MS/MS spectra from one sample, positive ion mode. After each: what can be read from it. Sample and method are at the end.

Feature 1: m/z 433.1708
135.0835 78
145.0642 617 C10H9O+
159.0834 85
163.0757 648 C10H11O2+
164.0792 64
171.0809 73
175.0755 580 C11H11O2+
176.0793 69
187.0752 147 C12H11O2+
189.0913 80 C12H13O2+
199.0765 77
217.0862 999 C13H13O3+
218.0901 144
235.0967 106 C13H15O4+
Result: Tentative: osmanthuside H (C19H28O11, [M+H]+), OCC1(O)COC(OCC2OC(OCCc3ccc(O)cc3)C(O)C(O)C2O)C1O, or a close isomer. Compound class: Organic oxygen compounds / Organooxygen compounds. Retention 138 s.

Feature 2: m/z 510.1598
97.0284 999 C5H5O2+
98.0319 70
106.0287 233 C6H4NO+
124.0396 308 C6H6NO2+
196.0596 30
220.0594 495 C11H10NO4+
221.0654 46
238.0719 77
254.0655 122 C11H12NO6+
255.0693 31
400.1240 120 C17H22NO10+
508.1589 43
Result: Ion C23H28NO12+, likely [M+H]+ of C23H27NO12; structure open. Likely class: Organooxygen compounds. Estimated probability 0.97. Retention 153 s.
Possible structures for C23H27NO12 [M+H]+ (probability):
O=C(OCC1(O)COC(OC2C(Oc3ccc(O)cc3)OC(CO)C(O)C2O)C1O)c1cccnc1 (in silico): 22%
other: 78%

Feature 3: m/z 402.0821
106.0281 30
119.0486 126 C8H7O+
124.0389 148 C6H6NO2+
147.0437 999 C9H7O2+
148.0476 112
279.0496 426 C13H11O7+
280.0526 61
Result: Ion C19H16NO9+, likely [M+H]+ of C19H15NO9; structure open. Likely class: Carboxylic acids and derivatives. Estimated probability 0.98. Retention 154 s.
Possible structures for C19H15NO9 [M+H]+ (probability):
O=C(C=Cc1ccc(O)cc1)OC(C(=O)O)C(OC(=O)c1cccnc1)C(=O)O (in silico): 21%
other: 79%

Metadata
Source given for the study: food metagenome
Instrument: maXis
Study design: Untargeted LC-MS/MS metabolomics of commercial candy and confectionery products from the Global FoodOmics project. Each food item is extracted with ethanol and compared across product types; blanks and a standard mix are included.
Preparation in this study: Ethanol extraction of food; C18 reversed-phase UHPLC, Bruker maXis Impact QTOF, positive polarity LC-MS/MS.
Material: MMs_Peanut_Chocolate_Candies
Extract: ethanol
Method: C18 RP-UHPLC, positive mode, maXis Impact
Project: GFOP - Food - Plate23 candy complex
MassIVE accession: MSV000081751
